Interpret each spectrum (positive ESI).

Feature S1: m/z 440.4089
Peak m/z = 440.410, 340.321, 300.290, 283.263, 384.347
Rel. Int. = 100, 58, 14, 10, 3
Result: Likely formula C27H53NO3 ([M+H]+, ion C27H54NO3+). Observed at 42.8 min.
Chance of each structure for C27H53NO3 [M+H]+: CCCCCCCCCCCCCCCC(=O)OCCN1C(C)(C)CC(O)CC1(C)C (in silico) 0.20; something else 0.80
Peaks: 283.263 = C18H35O2+; 300.290 = C18H38NO2+; 340.321 = C21H42NO2+; 384.347 = C23H46NO3+ loss of C4H8; 440.410 = precursor

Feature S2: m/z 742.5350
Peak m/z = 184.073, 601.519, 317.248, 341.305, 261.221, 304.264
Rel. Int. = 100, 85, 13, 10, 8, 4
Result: Ion formula C41H77NO8P+; adduct and structure open. Class: Glycerophospholipids. Observed at 44.9 min.
Peaks: 184.073 = C5H15NO4P+; 261.221 = C18H29O+; 304.264 = C20H34NO+; 317.248 = C21H33O2+; 341.305 = C21H41O3+; 601.519 = C39H69O4+

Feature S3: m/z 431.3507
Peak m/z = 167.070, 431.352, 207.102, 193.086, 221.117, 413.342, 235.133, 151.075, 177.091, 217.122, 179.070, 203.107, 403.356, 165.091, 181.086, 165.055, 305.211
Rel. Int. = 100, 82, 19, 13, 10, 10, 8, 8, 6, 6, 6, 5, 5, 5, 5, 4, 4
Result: Ion formula C28H47O3+; adduct and structure open. Observed at 45.7 min.
Peaks: 151.075 = C9H11O2+; 165.055 = C9H9O3+; 165.091 = C10H13O2+; 167.070 = C9H11O3+; 177.091 = C11H13O2+; 179.070 = C10H11O3+; 181.086 = C10H13O3+; 193.086 = C11H13O3+; 203.107 = C13H15O2+; 207.102 = C12H15O3+; 217.122 = C14H17O2+; 221.117 = C13H17O3+; 235.133 = C14H19O3+; 305.211 = C19H29O3+; 403.356 = C27H47O2+ loss of CO; 413.342 = C28H45O2+ loss of H2O; 431.352 = precursor

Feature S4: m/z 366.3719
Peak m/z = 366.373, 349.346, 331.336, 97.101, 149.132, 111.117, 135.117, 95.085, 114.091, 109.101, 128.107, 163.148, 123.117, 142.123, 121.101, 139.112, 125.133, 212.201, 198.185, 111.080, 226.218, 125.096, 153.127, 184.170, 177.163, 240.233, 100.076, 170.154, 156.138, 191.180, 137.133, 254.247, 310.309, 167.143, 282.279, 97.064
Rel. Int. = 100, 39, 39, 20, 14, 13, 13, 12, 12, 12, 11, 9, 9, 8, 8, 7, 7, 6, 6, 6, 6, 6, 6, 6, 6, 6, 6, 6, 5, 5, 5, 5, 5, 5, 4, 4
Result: Likely formula C24H47NO ([M+H]+, ion C24H48NO+). Observed at 46.6 min.
Peaks: 95.085 = C7H11+; 97.064 = C6H9O+; 97.101 = C7H13+; 100.076 = C5H10NO+; 109.101 = C8H13+; 111.080 = C7H11O+; 111.117 = C8H15+; 114.091 = C6H12NO+; 121.101 = C9H13+; 123.117 = C9H15+; 125.096 = C8H13O+; 125.133 = C9H17+; 128.107 = C7H14NO+; 135.117 = C10H15+; 137.133 = C10H17+; 139.112 = C9H15O+; 142.123 = C8H16NO+; 149.132 = C11H17+; 153.127 = C10H17O+; 156.138 = C9H18NO+; 163.148 = C12H19+; 167.143 = C11H19O+; 170.154 = C10H20NO+; 177.163 = C13H21+; 184.170 = C11H22NO+; 191.180 = C14H23+; 198.185 = C12H24NO+; 212.201 = C13H26NO+; 254.247 = C16H32NO+; 282.279 = C18H36NO+ loss of C6H12; 310.309 = C20H40NO+ loss of C4H8; 331.336 = C24H43+ loss of H2O + NH3; 349.346 = C24H45O+ loss of NH3; 366.373 = precursor

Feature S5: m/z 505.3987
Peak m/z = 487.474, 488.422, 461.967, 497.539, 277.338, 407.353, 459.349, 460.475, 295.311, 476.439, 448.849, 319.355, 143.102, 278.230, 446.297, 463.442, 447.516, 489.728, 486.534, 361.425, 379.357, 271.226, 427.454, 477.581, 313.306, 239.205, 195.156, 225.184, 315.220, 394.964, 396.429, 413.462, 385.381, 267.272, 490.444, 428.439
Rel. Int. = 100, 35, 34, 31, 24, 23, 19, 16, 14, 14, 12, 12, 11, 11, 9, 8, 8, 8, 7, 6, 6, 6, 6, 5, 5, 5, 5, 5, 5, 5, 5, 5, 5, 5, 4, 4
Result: No annotation. Observed at 47.8 min.

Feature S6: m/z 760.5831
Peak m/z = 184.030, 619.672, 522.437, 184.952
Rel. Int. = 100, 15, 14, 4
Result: Likely formula C42H82NO8P ([M+H]+, ion C42H83NO8P+). Observed at 49.4 min.

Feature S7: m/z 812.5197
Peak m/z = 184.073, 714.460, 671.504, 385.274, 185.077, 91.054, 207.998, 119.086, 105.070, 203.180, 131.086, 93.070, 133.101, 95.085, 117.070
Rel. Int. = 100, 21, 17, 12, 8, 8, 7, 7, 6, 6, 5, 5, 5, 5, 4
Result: Ion formula C47H75NO8P+; adduct and structure open. Class: Glycerophospholipids. Observed at 49.9 min.
Peaks: 91.054 = C7H7+; 93.070 = C7H9+; 95.085 = C7H11+; 105.070 = C8H9+; 117.070 = C9H9+; 119.086 = C9H11+; 131.086 = C10H11+; 133.101 = C10H13+; 184.073 = C5H15NO4P+; 203.180 = C15H23+; 385.274 = C25H37O3+; 671.504 = C45H67O4+; 714.460 = C42H67O7P+•

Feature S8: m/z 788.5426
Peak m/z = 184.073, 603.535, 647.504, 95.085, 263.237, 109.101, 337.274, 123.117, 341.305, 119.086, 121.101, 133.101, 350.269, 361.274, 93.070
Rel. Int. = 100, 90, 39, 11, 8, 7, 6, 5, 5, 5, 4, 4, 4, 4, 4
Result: Fragments are those of a phosphatidylserine. Mass fits PS 36:2, C42H78NO10P, as [M+H]+. Sum composition; the individual chains are not resolved. Observed at 50.8 min.
Peaks: 93.070 = C7H9+; 95.085 = C7H11+; 109.101 = C8H13+; 119.086 = C9H11+; 121.101 = C9H13+; 123.117 = C9H15+; 133.101 = C10H13+; 263.237 = C18H31O+; 337.274 = C21H37O3+; 341.305 = C21H41O3+; 350.269 = C21H36NO3+; 361.274 = C23H37O3+; 603.535 = C39H71O4+

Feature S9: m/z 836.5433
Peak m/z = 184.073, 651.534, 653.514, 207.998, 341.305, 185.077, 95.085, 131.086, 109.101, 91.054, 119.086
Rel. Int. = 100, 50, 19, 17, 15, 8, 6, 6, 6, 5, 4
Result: [M+H]+ of PS 40:6, C46H78NO10P. Observed at 51.5 min.
Peaks: 91.054 = C7H7+; 95.085 = C7H11+; 109.101 = C8H13+; 119.086 = C9H11+; 131.086 = C10H11+; 184.073 = C5H15NO4P+; 341.305 = C21H41O3+

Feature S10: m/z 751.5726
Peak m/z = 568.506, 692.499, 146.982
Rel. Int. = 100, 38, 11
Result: [M+Na]+ of SM 36:2;O2, C41H81N2O6P. Observed at 52.3 min.
Peaks: 146.982 = C2H5NaO4P+; 692.499 = C38H72NNaO6P+ loss of C3H9N

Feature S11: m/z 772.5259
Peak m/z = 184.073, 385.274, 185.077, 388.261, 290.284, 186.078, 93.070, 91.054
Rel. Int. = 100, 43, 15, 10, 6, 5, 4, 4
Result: Ion formula C45H75NO7P+; adduct and structure open. Class: Glycerophospholipids. Observed at 52.7 min.
Peaks: 91.054 = C7H7+; 93.070 = C7H9+; 184.073 = C5H15NO4P+; 290.284 = C20H36N+; 385.274 = C25H37O3+

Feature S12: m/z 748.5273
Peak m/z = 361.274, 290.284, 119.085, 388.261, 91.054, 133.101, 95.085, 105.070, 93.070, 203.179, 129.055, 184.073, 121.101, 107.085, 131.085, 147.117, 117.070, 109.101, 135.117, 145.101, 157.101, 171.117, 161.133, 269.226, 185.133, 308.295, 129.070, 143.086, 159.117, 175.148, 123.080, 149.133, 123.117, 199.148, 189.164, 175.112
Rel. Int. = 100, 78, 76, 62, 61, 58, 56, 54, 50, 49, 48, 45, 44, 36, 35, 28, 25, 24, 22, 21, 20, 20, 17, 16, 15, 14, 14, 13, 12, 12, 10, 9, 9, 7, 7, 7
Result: Ion formula C43H75NO7P+; adduct and structure open. Observed at 53.4 min.
Peaks: 91.054 = C7H7+; 93.070 = C7H9+; 95.085 = C7H11+; 105.070 = C8H9+; 107.085 = C8H11+; 109.101 = C8H13+; 117.070 = C9H9+; 119.085 = C9H11+; 121.101 = C9H13+; 123.080 = C8H11O+; 123.117 = C9H15+; 129.055 = C6H9O3+; 129.070 = C10H9+; 131.085 = C10H11+; 133.101 = C10H13+; 135.117 = C10H15+; 143.086 = C11H11+; 145.101 = C11H13+; 147.117 = C11H15+; 149.133 = C11H17+; 157.101 = C12H13+; 159.117 = C12H15+; 161.133 = C12H17+; 171.117 = C13H15+; 175.112 = C12H15O+; 175.148 = C13H19+; 184.073 = C5H15NO4P+; 185.133 = C14H17+; 189.164 = C14H21+; 199.148 = C15H19+; 203.179 = C15H23+; 269.226 = C20H29+; 290.284 = C20H36N+; 308.295 = C20H38NO+; 361.274 = C23H37O3+; 388.261 = C20H39NO4P+

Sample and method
Organism or sample type: Papio anubis
Mass spectrometer: LTQ Orbitrap Velos (Thermo Scientific)
Material: fetal cardiac tissue
Study: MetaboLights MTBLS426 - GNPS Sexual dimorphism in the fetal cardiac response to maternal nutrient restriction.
Tags: Papio anubis
